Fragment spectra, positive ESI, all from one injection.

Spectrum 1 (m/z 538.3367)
- large (above 30% of base peak): 84.044 [C4H6NO+] / 130.050 [C5H8NO3+] / 148.060 [C5H10NO4+] / 337.254 / 484.305 [C29H42NO5+ loss of 3 H2O] / 502.317 [C29H44NO6+ loss of 2 H2O]
- medium (10-30%): 93.070 / 95.085 [C7H11+] / 102.055 [C4H8NO2+] / 105.070 [C8H9+] / 145.101 [C11H13+] / 209.132 [C16H17+] / 319.241 / 458.348
Assignment: Tentative: Glu-CA (C29H47NO8, [M+H]+), CC(CCC(=O)NC(CCC(=O)O)C(=O)O)C1CCC2C3C(O)CC4CC(O)CCC4(C)C3CC(O)C12C, or a close isomer. The isomer Glu-aMCA (CC(CCC(=O)NC(CCC(=O)O)C(=O)O)C1CCC2C3C(O)C(O)C4CC(O)CCC4(C)C3CCC12C) fits about as well. Retention time: 5.6 min.

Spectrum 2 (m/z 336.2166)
- large (above 30% of base peak): 85.028 [C4H5O2+] / 336.216 [C19H30NO4+ (precursor)]
- medium (10-30%): 147.117 [C11H15+] / 277.144 [C16H21O4+ loss of C3H9N]
- small (below 10%): 55.054 / 60.081 [C3H10N+] / 79.054 [C6H7+] / 81.070 / 91.063 / 105.070 [C8H9+] / 119.086 / 157.049 / 175.112 [C12H15O+] / 274.216 [C18H28NO+ loss of CH2O3]
Assignment: Composition C19H30NO4+; not identified further. Class: Fatty Acyls. Retention time: 5.0 min.

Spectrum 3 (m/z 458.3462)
- large (above 30% of base peak): 85.028 [C4H5O2+] / 458.348 [C25H48NO6+ (precursor)]
- medium (10-30%): 60.081 [C3H10N+] / 67.054 [C5H7+] / 81.070 [C6H9+] / 95.085 [C7H11+]
- small (below 10%): 55.054 [C4H7+] / 69.070 [C5H9+] / 70.065 [C4H8N+] / 79.054 [C6H7+] / 107.085 [C8H11+] / 109.101 [C8H13+] / 119.086 [C9H11+] / 213.123
Assignment: Lipid: CAR 18:1;O2 (C25H47NO6, [M+H]+). Possibly an in-source product of scan 1. Retention time: 5.5 min.

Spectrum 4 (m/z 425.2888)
- large (above 30% of base peak): 353.246 [C24H33O2+ loss of H8O4] / 371.258 [C24H35O3+ loss of 3 H2O]
- medium (10-30%): 81.070 [C6H9+] / 93.070 [C7H9+] / 95.085 [C7H11+] / 105.069 [C8H9+] / 107.085 [C8H11+] / 131.085 [C10H11+] / 135.116 [C10H15+] / 145.101 [C11H13+] / 157.101 [C12H13+] / 159.116 [C12H15+] / 335.235 / 389.270 [C24H37O4+ loss of 2 H2O]
Assignment: Likely formula C24H40O6 ([M+H]+, ion C24H41O6+). Class: Steroids and steroid derivatives. Retention time: 5.4 min.
Possible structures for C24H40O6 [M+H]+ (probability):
0.17 CC(CCC(=O)O)C1CCC2C3C(O)C(O)C4CC(O)CCC4(C)C3CC(O)C12C
0.12 CC(CCC(=O)O)C1(O)CCC2C3C(O)CC4CC(O)CCC4(C)C3CC(O)C21C
0.08 CC(CCC(=O)O)C1C(O)CC2C3C(O)CC4CC(O)CCC4(C)C3CC(O)C21C
0.08 1beta-Hydroxycholic acid, CC(CCC(=O)O)C1CCC2C3C(O)CC4CC(O)CC(O)C4(C)C3CC(O)C12C
0.55 not listed

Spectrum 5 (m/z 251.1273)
- large (above 30% of base peak): 121.028 [C7H5O2+] / 149.059 [C9H9O2+] / 205.122 [C13H17O2+ loss of CH2O2] / 233.117 [C14H17O3+ loss of H2O]
- medium (10-30%): 59.049 [C3H7O+] / 67.054 [C5H7+] / 69.033 [C4H5O+]
- small (below 10%): 58.978 / 69.069 [C5H9+] / 81.070 [C6H9+] / 91.067 / 95.085 [C7H11+] / 204.013 / 233.915
Assignment: Likely formula C14H18O4 ([M+H]+, ion C14H19O4+). Class: Organooxygen compounds. Retention time: 5.8 min.
Possible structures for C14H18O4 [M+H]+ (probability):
0.22 5-(4-ethoxyphenyl)-3-methyl-5-oxopentanoic acid, CCOc1ccc(C(=O)CC(C)CC(=O)O)cc1
0.17 6-(4-ethoxyphenyl)-6-oxohexanoic acid, CCOc1ccc(C(=O)CCCCC(=O)O)cc1
0.61 not listed

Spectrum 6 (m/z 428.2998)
- large (above 30% of base peak): 85.028 [C4H5O2+] / 428.300 [C23H42NO6+ (precursor)]
- medium (10-30%): 60.081 [C3H10N+]
- small (below 10%): 67.054 [C5H7+] / 79.054 [C6H7+] / 81.070 [C6H9+] / 83.085 [C6H11+] / 93.070 [C7H9+] / 95.085 [C7H11+] / 107.085 [C8H11+] / 121.101 [C9H13+] / 133.101 [C10H13+] / 144.102 [C7H14NO2+] / 249.184 [C16H25O2+]
Assignment: Lipid: CAR 16:2;O2 (C23H41NO6, [M+H]+). Retention time: 5.5 min.

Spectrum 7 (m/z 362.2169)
- large (above 30% of base peak): 73.028 / 79.054 [C6H7+] / 93.070 [C7H9+] / 135.117 [C10H15+] / 195.138 [C12H19O2+]
- medium (10-30%): 57.034 / 69.070 [C5H9+] / 81.070 [C6H9+] / 91.054 [C7H7+] / 107.085 [C8H11+] / 125.059 [C7H9O2+] / 133.101 [C10H13+] / 139.075 [C8H11O2+] / 177.127 [C12H17O+]
Assignment: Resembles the [M+NH4]+ spectrum of 2-[2-[(Z)-pent-2-enyl]-3-[3,4,5-trihydroxy-6-(hydroxymethyl)oxan-2-yl]oxycyclopentyl]acetic acid (CCC=CCC1C(CC(=O)O)CCC1OC1OC(CO)C(O)C(O)C1O, m/z 392.2279); the precursor differs by -CH2O. So [M+NH4]+ of C17H28O7. Treat the relationship as a lead only. Retention time: 4.9 min.

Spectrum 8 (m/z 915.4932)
- large (above 30% of base peak): 73.028 [C3H5O2+] / 81.070 [C6H9+] / 95.085 [C7H11+] / 107.085 [C8H11+] / 109.101 [C8H13+] / 119.085 [C9H11+] / 121.101 [C9H13+] / 133.101 [C10H13+] / 141.018 [C6H5O4+] / 421.346 [C30H45O+] / 439.356 [C30H47O2+]
- medium (10-30%): 97.028 [C5H5O2+] / 149.133 [C11H17+] / 201.163 [C15H21+]
Assignment: Likely formula C46H74O18 ([M+H]+, ion C46H75O18+). Retention time: 4.7 min.

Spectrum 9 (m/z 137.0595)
- large (above 30% of base peak): 137.060 [C8H9O2+ (precursor)]
- medium (10-30%): 94.041 [C6H6O+•] / 122.036 [C7H6O2+•]
- small (below 10%): 92.057 / 109.065 [C7H9O+ loss of CO]
Assignment: Composition C8H9O2+; not identified further. Possibly formed in the source. Retention time: 5.1 min.

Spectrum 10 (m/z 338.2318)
- large (above 30% of base peak): 85.028 [C4H5O2+] / 338.232 [C19H32NO4+ (precursor)]
- medium (10-30%): 279.158 [C16H23O4+ loss of C3H9N]
- small (below 10%): 60.081 [C3H10N+] / 79.054 [C6H7+] / 81.070 [C6H9+] / 93.070 [C7H9+] / 107.086 [C8H11+] / 149.132 [C11H17+]
Assignment: acylcarnitine; CAR 12:3; C19H31NO4; [M+H]+. Retention time: 5.3 min.

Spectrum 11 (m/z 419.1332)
- large (above 30% of base peak): 57.070 [C4H9+] / 71.085 [C5H11+] / 85.101 [C6H13+] / 149.023 [C8H5O3+] / 151.039 [C8H7O3+] / 223.060 [C11H11O5+]
- medium (10-30%): 79.054 [C6H7+] / 85.028 [C4H5O2+] / 135.044 [C8H7O2+] / 163.039 [C9H7O3+] / 178.062 [C10H10O3+•] / 181.049 [C9H9O4+] / 195.065 [C10H11O4+] / 196.073 [C10H12O4+•]
Assignment: Composition C21H23O9+; not identified further. Retention time: 4.7 min.

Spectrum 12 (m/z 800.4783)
- large (above 30% of base peak): 73.028 [C3H5O2+] / 81.070 [C6H9+] / 95.013 [C5H3O2+] / 95.085 [C7H11+] / 107.085 [C8H11+] / 109.101 [C8H13+] / 119.085 [C9H11+] / 121.101 [C9H13+] / 133.101 [C10H13+] / 141.018 [C6H5O4+] / 149.132 [C11H17+] / 201.163 [C15H21+] / 421.345 [C30H45O+] / 439.357 [C30H47O2+]
Assignment: Likely formula C41H66O14 ([M+NH4]+, ion C41H70NO14+). Retention time: 5.0 min.

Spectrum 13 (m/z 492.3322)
- large (above 30% of base peak): 85.028 [C4H5O2+] / 123.044 [C7H7O2+] / 492.331 [C28H46NO6+ (precursor)]
- medium (10-30%): 60.081 [C3H10N+] / 149.060 [C9H9O2+] / 163.075 [C10H11O2+]
- small (below 10%): 67.054 [C5H7+] / 81.070 [C6H9+] / 84.081 [C5H10N+] / 107.085 [C8H11+] / 121.101 [C9H13+] / 144.102 / 331.226 [C21H31O3+] / 433.258 [C25H37O6+ loss of C3H9N]
Assignment: Likely formula C28H45NO6 ([M+H]+, ion C28H46NO6+). Retention time: 5.8 min.
Possible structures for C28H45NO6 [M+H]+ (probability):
0.18 C[N+](C)(C)CC(CC(=O)[O-])OC(=O)CCCCCC=CCCCCCCCc1cc(O)cc(O)c1 (in silico)
0.82 not listed

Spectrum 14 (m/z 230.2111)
- large (above 30% of base peak): 55.054 [C4H7+] / 57.070 [C4H9+] / 69.070 [C5H9+] / 81.070 [C6H9+] / 83.085 [C6H11+] / 95.085 [C7H11+] / 97.101 [C7H13+] / 121.101 [C9H13+] / 135.116 [C10H15+ loss of C3H13NO2] / 177.163 [C13H21+ loss of 2 H2O + NH3] / 195.174 [C13H23O+ loss of H2O + NH3] / 212.201 [C13H26NO+ loss of H2O]
- medium (10-30%): 93.070 [C7H9+] / 107.085 [C8H11+]
Assignment: Composition C13H28NO2+; not identified further. Retention time: 5.6 min.

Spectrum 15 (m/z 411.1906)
- large (above 30% of base peak): 85.028 [C4H5O2+] / 123.044 [C7H7O2+] / 145.028 [C9H5O2+] / 147.044 [C9H7O2+] / 177.054 [C10H9O3+] / 235.144 [C13H19N2O2+]
- medium (10-30%): 60.081 [C3H10N+] / 117.033 [C8H5O+] / 149.060 [C9H9O2+] / 249.148 [C15H21O3+] / 265.154 [C14H21N2O3+]
- small (below 10%): 86.032 / 119.049 [C8H7O+] / 411.192 [C23H27N2O5+ (precursor)]
Assignment: Likely formula C23H26N2O5 ([M+H]+, ion C23H27N2O5+). Class: Cinnamic acids and derivatives. Retention time: 4.7 min.
Possible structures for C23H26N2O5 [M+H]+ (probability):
0.46 COc1cc(C=CC(=O)NCCCCNC(=O)C=Cc2ccc(O)cc2)ccc1O
0.07 Coumaroyl feruloylputrescine, COc1cc(C=CC(=O)N(CCCCN)C(=O)C=Cc2ccc(O)cc2)ccc1O
0.47 not listed

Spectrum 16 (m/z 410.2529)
- large (above 30% of base peak): 85.028 [C4H5O2+] / 123.044 [C7H7O2+] / 410.253 [C22H36NO6+ (precursor)]
- medium (10-30%): 60.081 [C3H10N+] / 249.148 [C15H21O3+]
- small (below 10%): 57.034 [C3H5O+] / 70.065 [C4H8N+] / 144.102 [C7H14NO2+] / 149.060 [C9H9O2+] / 163.075 [C10H11O2+] / 351.180 [C19H27O6+ loss of C3H9N]
Assignment: Level 3: CAR 15:4;O2 | C22H35NO6 | [M+H]+. Only the carbons, unsaturation and extra oxygens of the chain are known. Retention time: 4.7 min.

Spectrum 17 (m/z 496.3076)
- large (above 30% of base peak): 75.026 [C3H7S+] / 478.298 [C27H44NO4S+ loss of H2O] / 496.308 [C27H46NO5S+ (precursor)]
- medium (10-30%): 92.053 [C3H10NS+] / 95.085 [C7H11+] / 107.085 [C8H11+] / 197.132 [C15H17+] / 209.132 [C16H17+] / 333.221 [C24H29O+] / 351.231 [C24H31O2+] / 369.242 [C24H33O3+] / 460.288 [C27H42NO3S+ loss of 2 H2O]
- small (below 10%): 93.070 [C7H9+] / 442.283
Assignment: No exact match. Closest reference: a known compound, CSCCNC1CCC2(C)C(C1)CC(O)C1C2CC(O)C2(C)C(C(C)CCC(=O)O)CCC12 ([M+H]+ 482.3299), shifted by +13.9793 (+O -H2). Ion C27H46NO5S+, neutral C27H45NO5S. The scaffold is a hypothesis. Retention time: 5.5 min.

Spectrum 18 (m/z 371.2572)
- large (above 30% of base peak): 353.246 [C24H33O2+ loss of H2O] / 371.257 [C24H35O3+ (precursor)]
- medium (10-30%): 81.070 [C6H9+] / 93.070 [C7H9+] / 95.085 [C7H11+] / 105.070 [C8H9+] / 107.085 [C8H11+] / 119.085 [C9H11+] / 131.085 [C10H11+] / 145.101 [C11H13+] / 147.116 [C11H15+] / 157.101 [C12H13+] / 159.117 [C12H15+] / 335.237 [C24H31O+ loss of 2 H2O]
Assignment: Level 3: related to the [M+H-H2O]+ ion of Gitoxigenin, CC12CCC(O)CC1CCC1C2CCC2(C)C(C3=CC(=O)OC3)C(O)CC12O, with +CH2 -O (-1.9793 Da). That gives C24H35O3+. The scaffold is a hypothesis. Retention time: 5.4 min.

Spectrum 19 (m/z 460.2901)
- large (above 30% of base peak): 84.044 [C4H6NO+] / 130.050 [C5H8NO3+] / 148.060 [C5H10NO4+]
- medium (10-30%): 102.055 [C4H8NO2+] / 277.216 [C18H29O2+]
- small (below 10%): 55.054 [C4H7+] / 67.054 [C5H7+] / 79.054 [C6H7+] / 81.070 [C6H9+] / 85.028 [C4H5O2+] / 93.070 [C7H9+] / 95.085 [C7H11+] / 109.101 [C8H13+] / 295.227 [C18H31O3+]
Assignment: Likely formula C23H41NO8 ([M+H]+, ion C23H42NO8+). Retention time: 5.2 min.

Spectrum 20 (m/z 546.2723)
- large (above 30% of base peak): 85.028 [C4H5O2+] / 123.044 [C7H7O2+] / 466.315 [C26H44NO6+ loss of SO3]
- medium (10-30%): 60.081 [C3H10N+]
- small (below 10%): 81.070 [C6H9+] / 91.060 / 137.060 / 144.101 [C7H14NO2+] / 305.210 [C19H29O3+]
Assignment: Likely formula C26H43NO9S ([M+H]+, ion C26H44NO9S+). Retention time: 5.7 min.
Possible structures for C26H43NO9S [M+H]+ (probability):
0.22 C[N+](C)(C)CC(CC(=O)[O-])OC(=O)CCCCCCCCCCCCc1cc(O)cc(OS(=O)(=O)O)c1 (in silico)
0.78 not listed

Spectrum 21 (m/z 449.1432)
- large (above 30% of base peak): 181.049 [C9H9O4+] / 208.073 [C11H12O4+•] / 223.060 [C11H11O5+] / 225.076 [C11H13O5+]
- medium (10-30%): 79.054 [C6H7+] / 135.044 [C8H7O2+] / 137.060 [C8H9O2+] / 153.055 [C8H9O3+] / 163.039 [C9H7O3+] / 165.055 [C9H9O3+] / 180.078 [C10H12O3+•] / 195.065 [C10H11O4+] / 207.065 [C11H11O4+] / 226.084 [C11H14O5+•]
Assignment: C22H25O10+ fits the precursor and fragments; [M+H]+ of C22H24O10. Structure not assigned. Retention time: 4.7 min.

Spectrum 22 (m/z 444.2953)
- large (above 30% of base peak): 444.295 [C23H42NO7+ (precursor)]
- medium (10-30%): 60.081 [C3H10N+] / 71.085 [C5H11+] / 85.028 [C4H5O2+] / 95.085 [C7H11+] / 99.080 [C6H11O+] / 109.065 [C7H9O+]
- small (below 10%): 67.054 [C5H7+] / 79.054 [C6H7+] / 81.070 [C6H9+] / 144.102 [C7H14NO2+] / 223.169 [C14H23O2+] / 253.106 / 426.283 [C23H40NO6+ loss of H2O]
Assignment: Likely formula C23H41NO7 ([M+H]+, ion C23H42NO7+). Retention time: 5.0 min.

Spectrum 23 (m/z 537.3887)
- large (above 30% of base peak): 84.081 [C5H10N+] / 537.390 [C30H53N2O6+ (precursor)]
- medium (10-30%): 79.054 [C6H7+] / 105.070 [C8H9+] / 107.085 [C8H11+] / 130.086 [C6H12NO2+] / 483.356 [C30H47N2O3+ loss of 3 H2O] / 501.369 [C30H49N2O4+ loss of 2 H2O]
- small (below 10%): 81.070 [C6H9+] / 95.086 [C7H11+] / 135.117 [C10H15+] / 147.113 [C6H15N2O2+] / 337.251 / 519.376
Assignment: Lys-CA, CC(CCC(=O)NC(CCCCN)C(=O)O)C1CCC2C3C(O)CC4CC(O)CCC4(C)C3CC(O)C12C or a close isomer (C30H52N2O6, [M+H]+). Retention time: 5.2 min.
Possible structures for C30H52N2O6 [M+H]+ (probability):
0.29 Lys-CA, CC(CCC(=O)NC(CCCCN)C(=O)O)C1CCC2C3C(O)CC4CC(O)CCC4(C)C3CC(O)C12C
0.71 not listed

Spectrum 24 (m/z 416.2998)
- large (above 30% of base peak): 85.028 [C4H5O2+] / 416.298 [C22H42NO6+ (precursor)]
- medium (10-30%): 55.054 [C4H7+] / 67.054 [C5H7+] / 71.085 [C5H11+] / 83.085 [C6H11+] / 95.085 [C7H11+] / 122.027 / 230.121
- small (below 10%): 60.081 [C3H10N+] / 81.070 [C6H9+] / 107.085 [C8H11+] / 125.096 [C8H13O+] / 277.216
Assignment: [M+H]+ of CAR 15:1;O2, C22H41NO6 (rule-based lipid annotation). Only the carbons, unsaturation and extra oxygens of the chain are known. Retention time: 5.5 min.

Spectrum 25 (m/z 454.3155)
- large (above 30% of base peak): 85.028 [C4H5O2+] / 454.315 [C25H44NO6+ (precursor)]
- medium (10-30%): 60.081 [C3H10N+] / 67.054 [C5H7+] / 81.070 [C6H9+] / 93.070 [C7H9+] / 95.085 [C7H11+]
- small (below 10%): 57.034 [C3H5O+] / 69.070 [C5H9+] / 79.054 [C6H7+] / 105.070 [C8H9+] / 107.085 [C8H11+] / 121.101 [C9H13+] / 144.102 [C7H14NO2+]
Assignment: CAR 18:3;O2, C25H43NO6, [M+H]+; acylcarnitine by its class-specific fragments. Retention time: 5.8 min.

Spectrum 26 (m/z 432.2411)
- large (above 30% of base peak): 69.070 [C5H9+] / 118.086 [C5H12NO2+] / 151.112 [C10H15O+] / 293.211 [C18H29O3+]
- medium (10-30%): 55.054 [C4H7+] / 67.054 [C5H7+] / 81.070 [C6H9+] / 91.054 [C7H7+] / 95.085 [C7H11+] / 139.112 [C9H15O+] / 146.081 [C6H12NO3+] / 304.121 [C13H22NO5S+] / 414.229 [C21H36NO5S+ loss of H2O] / 432.238 [C21H38NO6S+ (precursor)]
Assignment: Best ion formula, uncertain: C21H38NO6S+. Retention time: 5.0 min.

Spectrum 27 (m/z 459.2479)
- large (above 30% of base peak): 86.096 [C5H12N+] / 137.060 [C8H9O2+] / 281.185 [C15H25N2O3+] / 459.247 [C25H35N2O6+ (precursor)]
- medium (10-30%): 84.081 [C5H10N+] / 264.159 [C15H22NO3+]
- small (below 10%): 69.070 [C5H9+] / 103.123 [C5H15N2+] / 179.069 [C10H11O3+] / 295.227
Assignment: Likely formula C25H34N2O6 ([M+H]+, ion C25H35N2O6+). Class: Phenols. Retention time: 4.8 min.
Possible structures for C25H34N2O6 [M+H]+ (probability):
0.16 COc1cc(CCC(=O)NCCCCCNC(=O)CCc2ccc(O)c(OC)c2)ccc1O (in silico)
0.04 COc1ccc(CCC(=O)NCCCCCNC(=O)CCc2ccc(OC)c(O)c2)cc1O (in silico)
0.80 not listed

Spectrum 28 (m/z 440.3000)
- large (above 30% of base peak): 369.242 [C24H33O3+ loss of H9NO3]
- medium (10-30%): 81.070 [C6H9+] / 105.070 [C8H9+] / 333.219 / 351.230 [C24H31O2+ loss of H11NO4] / 387.253 [C24H35O4+ loss of 2 H2O + NH3]
- small (below 10%): 67.054 [C5H7+] / 85.028 [C4H5O2+] / 93.070 [C7H9+] / 143.086 [C11H11+] / 145.101 [C11H13+] / 209.133 [C16H17+] / 423.270 / 440.304 [C24H42NO6+ (precursor)]
Assignment: Likely formula C24H38O6 ([M+NH4]+, ion C24H42NO6+). Class: Steroids and steroid derivatives. Retention time: 5.5 min.

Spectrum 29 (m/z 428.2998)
- large (above 30% of base peak): 339.231 [C23H31O2+ loss of H11NO4] / 357.242 [C23H33O3+ loss of H9NO3]
- medium (10-30%): 81.070 [C6H9+] / 93.070 [C7H9+] / 105.070 [C8H9+] / 157.101 [C12H13+] / 321.221 / 375.251
- small (below 10%): 58.065 / 131.085 [C10H11+] / 145.101 [C11H13+] / 171.117 [C13H15+] / 252.186 / 393.264 [C23H37O5+ loss of H2O + NH3]
Assignment: Likely formula C23H38O6 ([M+NH4]+, ion C23H42NO6+). Class: Steroids and steroid derivatives. Retention time: 4.8 min.

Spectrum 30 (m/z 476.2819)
- large (above 30% of base peak): 75.026 [C3H7S+] / 476.282 [C27H42NO4S+ (precursor)]
- medium (10-30%): 92.053 [C3H10NS+]
- small (below 10%): 95.085 [C7H11+] / 107.085 [C8H11+] / 145.101 [C11H13+] / 147.116 [C11H15+] / 197.133 [C15H17+] / 209.132 [C16H17+] / 321.221 [C23H29O+] / 339.231 [C23H31O2+] / 349.215 [C24H29O2+] / 367.225 [C24H31O3+] / 428.278 [C26H38NO4+ loss of CH4S]
Assignment: Composition C27H42NO4S+; not identified further. Class: Steroids and steroid derivatives. Retention time: 5.8 min.

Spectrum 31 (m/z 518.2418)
- large (above 30% of base peak): 85.028 [C4H5O2+] / 123.044 [C7H7O2+] / 438.284 [C24H40NO6+ loss of SO3]
- medium (10-30%): 60.081 [C3H10N+] / 277.180 [C17H25O3+]
- small (below 10%): 91.061 / 95.085 [C7H11+] / 107.085 [C8H11+] / 119.085 [C9H11+] / 144.102 [C7H14NO2+] / 163.075 [C10H11O2+]
Assignment: Likely formula C24H39NO9S ([M+H]+, ion C24H40NO9S+). Class: Fatty Acyls. Retention time: 5.3 min.
Possible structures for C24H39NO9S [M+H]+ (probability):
0.16 C[N+](C)(C)CC(CC(=O)[O-])OC(=O)CCCCCCCCCCc1cc(O)cc(OS(=O)(=O)O)c1 (in silico)
0.84 not listed

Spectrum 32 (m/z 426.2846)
- large (above 30% of base peak): 426.284 [C23H40NO6+ (precursor)]
- medium (10-30%): 60.081 [C3H10N+] / 67.054 [C5H7+] / 79.054 [C6H7+] / 85.028 [C4H5O2+] / 93.070 [C7H9+] / 105.070 [C8H9+] / 107.085 [C8H11+] / 133.101 [C10H13+]
- small (below 10%): 55.054 [C4H7+] / 81.070 [C6H9+] / 91.065 / 95.085 [C7H11+] / 119.085 [C9H11+]
Assignment: Lipid: CAR 16:3;O2 (C23H39NO6, [M+H]+). Retention time: 5.1 min.

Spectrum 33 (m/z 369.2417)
- large (above 30% of base peak): 351.232 [C24H31O2+ loss of H2O] / 369.242 [C24H33O3+ (precursor)]
- medium (10-30%): 209.133 [C16H17+] / 299.200 [C20H27O2+ loss of C4H6O]
- small (below 10%): 55.054 [C4H7+] / 93.070 [C7H9+] / 95.085 [C7H11+] / 105.070 [C8H9+] / 107.085 [C8H11+] / 183.116 [C14H15+] / 185.132 [C14H17+] / 305.226 [C23H29+ loss of CH2O2 + H2O] / 323.236 [C23H31O+ loss of CH2O2] / 333.221 [C24H29O+ loss of 2 H2O]
Assignment: Composition C24H33O3+; not identified further. Class: Steroids and steroid derivatives. Possibly formed in the source. Co-elutes with scan 28, which gives this ion as a fragment: possibly formed in the source. Retention time: 5.5 min.

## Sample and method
Sample origin: Mus musculus
Mass spectrometer: Q Exactive
Material: feces
Extract: 70% methanol
Genotype: Baat knockout
Data set: BAAT knockout mouse metabolome
Tags: Mouse, bile acid, BAAT
